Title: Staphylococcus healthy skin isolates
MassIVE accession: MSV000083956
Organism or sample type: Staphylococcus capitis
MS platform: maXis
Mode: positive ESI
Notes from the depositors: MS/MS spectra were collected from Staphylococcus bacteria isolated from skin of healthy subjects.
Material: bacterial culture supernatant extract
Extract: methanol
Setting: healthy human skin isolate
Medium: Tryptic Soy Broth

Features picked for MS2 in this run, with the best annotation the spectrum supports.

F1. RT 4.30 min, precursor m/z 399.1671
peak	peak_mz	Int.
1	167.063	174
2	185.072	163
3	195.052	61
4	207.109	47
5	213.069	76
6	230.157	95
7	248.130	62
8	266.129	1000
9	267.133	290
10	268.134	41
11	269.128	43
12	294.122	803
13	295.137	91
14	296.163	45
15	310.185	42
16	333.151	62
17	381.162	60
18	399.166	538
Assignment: C20H23N4O5+; most likely C20H22N4O5 as [M+H]+. No structure assigned. Estimated probability 0.91.
Peak formulas, by exact mass: 399.166 precursor; 295.137 C13H19N4O4+; 294.122 C17H16N3O2+; 269.128 C16H17N2O2+; 266.129 C16H16N3O+; 213.069 C17H9+; 207.109 C6H15N4O4+; 195.052 C7H7N4O3+; 185.072 C11H9N2O+
Ranked candidates for C20H22N4O5 [M+H]+: CC(C)C(NC(=O)c1cc2c(cn1)[nH]c1ccccc12)C(=O)NC(CO)C(=O)O (in silico) (0.22); other (0.78)

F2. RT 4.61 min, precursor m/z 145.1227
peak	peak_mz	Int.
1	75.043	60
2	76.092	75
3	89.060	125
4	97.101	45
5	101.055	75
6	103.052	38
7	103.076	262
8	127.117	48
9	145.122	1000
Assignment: C8H17O2+; most likely C8H16O2 as [M+H]+. No structure assigned. Estimated probability 0.96.
Peak formulas, by exact mass: 145.122 precursor; 103.076 C5H11O2+ loss of C3H6; 97.101 C7H13+ loss of CH4O2; 75.043 C3H7O2+ loss of C5H10
Ranked candidates for C8H16O2 [M+H]+: octanoate, CCCCCCCC(=O)O (0.52); Methyl heptanoate, CCCCCCC(=O)OC (0.10); 6-Methylheptanoic acid, CC(C)CCCCC(=O)O (0.05); 2-Methylheptanoic acid, CCCCCC(C)C(=O)O (0.05); 5-Methylheptanoic acid, CCC(C)CCCC(=O)O (0.03); other (0.25)

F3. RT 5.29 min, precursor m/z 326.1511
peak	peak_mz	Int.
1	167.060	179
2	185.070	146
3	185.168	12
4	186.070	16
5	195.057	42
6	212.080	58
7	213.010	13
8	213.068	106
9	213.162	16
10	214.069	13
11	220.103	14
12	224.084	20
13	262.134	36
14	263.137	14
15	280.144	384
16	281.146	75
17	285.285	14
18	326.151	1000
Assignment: C18H20N3O3+; most likely C18H19N3O3 as [M+H]+. No structure assigned. Estimated probability 0.96.
Peak formulas, by exact mass: 326.151 precursor; 280.144 C17H18N3O+ loss of CH2O2; 262.134 C17H16N3+ loss of CH2O2 + H2O; 224.084 C13H10N3O+; 212.080 C12H10N3O+; 195.057 C12H7N2O+; 185.070 C11H9N2O+; 167.060 C11H7N2+
Ranked candidates for C18H19N3O3 [M+H]+: CCC(C)C(NC(=O)c1cc2c(cn1)[nH]c1ccccc12)C(=O)O (0.12); CCC(C)C(NC(=O)c1nccc2c1[nH]c1ccccc12)C(=O)O (in silico) (0.09); CC(C)CC(NC(=O)c1cc2c(cn1)[nH]c1ccccc12)C(=O)O (0.05); other (0.74)

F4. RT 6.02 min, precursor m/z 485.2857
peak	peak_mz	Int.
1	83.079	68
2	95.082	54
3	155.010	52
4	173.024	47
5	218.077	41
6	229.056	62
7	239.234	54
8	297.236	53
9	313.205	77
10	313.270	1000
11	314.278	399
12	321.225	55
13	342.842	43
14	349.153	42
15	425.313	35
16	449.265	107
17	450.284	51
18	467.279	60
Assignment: C22H45O9P, [M+H]+: LPG 16:0 or an isomer (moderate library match).
Peak formulas, by exact mass: 449.265 C22H42O7P+ loss of 2 H2O; 313.270 C19H37O3+; 239.234 C16H31O+; 155.010 C3H8O5P+

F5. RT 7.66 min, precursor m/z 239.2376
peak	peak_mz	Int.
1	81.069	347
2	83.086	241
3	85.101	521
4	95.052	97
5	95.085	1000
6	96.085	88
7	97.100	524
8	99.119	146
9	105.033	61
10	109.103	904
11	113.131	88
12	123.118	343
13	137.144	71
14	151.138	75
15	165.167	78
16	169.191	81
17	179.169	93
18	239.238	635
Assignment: The ion is C16H31O+. May be an in-source fragment. Estimated probability 1.00.
Peak formulas, by exact mass: 239.238 precursor; 123.118 C9H15+; 113.131 C8H17+; 97.100 C7H13+; 95.085 C7H11+; 85.101 C6H13+; 83.086 C6H11+; 81.069 C6H9+

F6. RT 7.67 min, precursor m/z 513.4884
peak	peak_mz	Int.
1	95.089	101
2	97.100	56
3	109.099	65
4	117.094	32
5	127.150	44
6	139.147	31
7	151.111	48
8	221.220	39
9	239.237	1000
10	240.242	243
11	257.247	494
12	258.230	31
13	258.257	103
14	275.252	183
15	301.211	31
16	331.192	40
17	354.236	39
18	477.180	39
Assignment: The ion is C32H65O4+. Estimated probability 1.00.
Peak formulas, by exact mass: 257.247 C16H33O2+; 239.237 C16H31O+; 151.111 C10H15O+; 109.099 C8H13+; 97.100 C7H13+

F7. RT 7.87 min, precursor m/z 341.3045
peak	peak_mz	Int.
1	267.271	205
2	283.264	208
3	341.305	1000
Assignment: The ion is C21H41O3+. May be an in-source fragment. Estimated probability 0.93.
Peak formulas, by exact mass: 341.305 precursor; 283.264 C18H35O2+ loss of C3H6O; 267.271 C18H35O+ loss of C3H6O2

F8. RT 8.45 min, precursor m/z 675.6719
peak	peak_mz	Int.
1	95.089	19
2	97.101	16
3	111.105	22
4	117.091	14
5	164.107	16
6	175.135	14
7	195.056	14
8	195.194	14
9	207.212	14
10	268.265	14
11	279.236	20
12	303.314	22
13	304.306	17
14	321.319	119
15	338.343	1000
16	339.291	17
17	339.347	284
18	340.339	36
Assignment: The ion is C44H87N2O2+. Estimated probability 0.99.
Peak formulas, by exact mass: 338.343 C22H44NO+

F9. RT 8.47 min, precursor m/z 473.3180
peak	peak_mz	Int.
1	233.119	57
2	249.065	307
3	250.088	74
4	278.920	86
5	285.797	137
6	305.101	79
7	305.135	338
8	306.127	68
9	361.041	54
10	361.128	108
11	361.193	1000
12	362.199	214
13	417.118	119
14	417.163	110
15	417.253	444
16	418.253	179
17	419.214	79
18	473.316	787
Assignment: C29H46O3P+; most likely C29H45O3P as [M+H]+. No structure assigned. Class: Benzene and substituted derivatives. Estimated probability 0.91.
Peak formulas, by exact mass: 473.316 precursor; 417.253 C25H38O3P+ loss of C4H8; 361.193 C21H30O3P+; 249.065 C13H14O3P+
Ranked candidates for C29H45O3P [M+H]+: CC(C)(C)c1ccc(OP(C)(=O)Oc2ccc(C(C)(C)C)cc2C(C)(C)C)c(C(C)(C)C)c1 (0.25); bis(2,4-ditert-butylphenyl) methyl phosphite, COP(Oc1ccc(C(C)(C)C)cc1C(C)(C)C)Oc1ccc(C(C)(C)C)cc1C(C)(C)C (0.14); Cc1cc(C(C)(C)C)c(OP(O)Oc2ccc(C(C)(C)C)cc2C(C)(C)C)c(C(C)(C)C)c1 (0.11); other (0.50)

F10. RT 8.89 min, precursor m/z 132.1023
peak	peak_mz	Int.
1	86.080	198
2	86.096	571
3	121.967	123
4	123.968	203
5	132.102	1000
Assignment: C6H14NO2+; most likely C6H13NO2 as [M+H]+. No structure assigned. Estimated probability 0.90.
Peak formulas, by exact mass: 132.102 precursor; 86.096 C5H12N+ loss of CH2O2
Ranked candidates for C6H13NO2 [M+H]+: Leucine, CC(C)CC(N)C(=O)O (0.30); Isoleucine, CCC(C)C(N)C(=O)O (0.05); other (0.65)

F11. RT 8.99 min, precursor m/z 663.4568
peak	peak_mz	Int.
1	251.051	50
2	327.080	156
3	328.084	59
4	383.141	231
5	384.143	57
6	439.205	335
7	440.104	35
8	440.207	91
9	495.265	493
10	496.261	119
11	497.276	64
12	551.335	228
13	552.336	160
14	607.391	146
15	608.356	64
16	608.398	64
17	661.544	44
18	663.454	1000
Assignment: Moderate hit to Tris(2,4-di-tert-butylphenyl)phosphate, P(=O)(Oc1ccc(C(C)(C)C)cc1C(C)(C)C)(Oc1ccc(C(C)(C)C)cc1C(C)(C)C)Oc1ccc(C(C)(C)C)cc1C(C)(C)C; C42H63O4P as [M+H]+. The formula is firmer than the structure.
Peak formulas, by exact mass: 663.454 precursor; 607.391 C38H56O4P+ loss of C4H8; 497.276 C30H42O4P+; 495.265 C30H40O4P+; 439.205 C26H32O4P+; 383.141 C22H24O4P+

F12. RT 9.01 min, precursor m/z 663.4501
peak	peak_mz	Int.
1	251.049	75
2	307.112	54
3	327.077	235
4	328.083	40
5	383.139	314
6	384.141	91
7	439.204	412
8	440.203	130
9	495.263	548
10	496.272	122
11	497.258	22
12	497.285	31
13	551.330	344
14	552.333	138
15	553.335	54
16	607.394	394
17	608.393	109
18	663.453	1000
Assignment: Level 2: Tris(2,4-di-tert-butylphenyl)phosphate | C42H63O4P | [M+H]+ | c1(C(C)(C)C)cc(C(C)(C)C)ccc1OP(=O)(Oc1ccc(C(C)(C)C)cc1C(C)(C)C)Oc1ccc(C(C)(C)C)cc1C(C)(C)C Isomers are not excluded.
Peak formulas, by exact mass: 663.453 precursor; 607.394 C38H56O4P+ loss of C4H8; 551.330 C34H48O4P+; 495.263 C30H40O4P+; 439.204 C26H32O4P+; 383.139 C22H24O4P+

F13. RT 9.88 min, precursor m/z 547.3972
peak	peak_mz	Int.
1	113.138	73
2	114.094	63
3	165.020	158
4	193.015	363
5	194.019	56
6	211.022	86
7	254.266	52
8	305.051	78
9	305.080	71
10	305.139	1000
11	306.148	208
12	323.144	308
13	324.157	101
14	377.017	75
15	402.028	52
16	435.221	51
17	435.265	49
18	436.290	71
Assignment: C33H55O6+; most likely C33H54O6 as [M+H]+. No structure assigned. Class: Benzene and substituted derivatives. Estimated probability 0.91.
Peak formulas, by exact mass: 305.139 C17H21O5+; 211.022 C9H7O6+
Ranked candidates for C33H54O6 [M+H]+: Tris(2-ethylhexyl)trimellitate, CCCCC(CC)COC(=O)c1ccc(C(=O)OCC(CC)CCCC)c(C(=O)OCC(CC)CCCC)c1 (0.22); trioctyl benzene-1,2,4-tricarboxylate, CCCCCCCCOC(=O)c1ccc(C(=O)OCCCCCCCC)c(C(=O)OCCCCCCCC)c1 (0.18); CCCCCC(C)COC(=O)c1ccc(C(=O)OCCC(C)CCCC)c(C(=O)OCCCCC(C)CC)c1 (0.05); other (0.55)
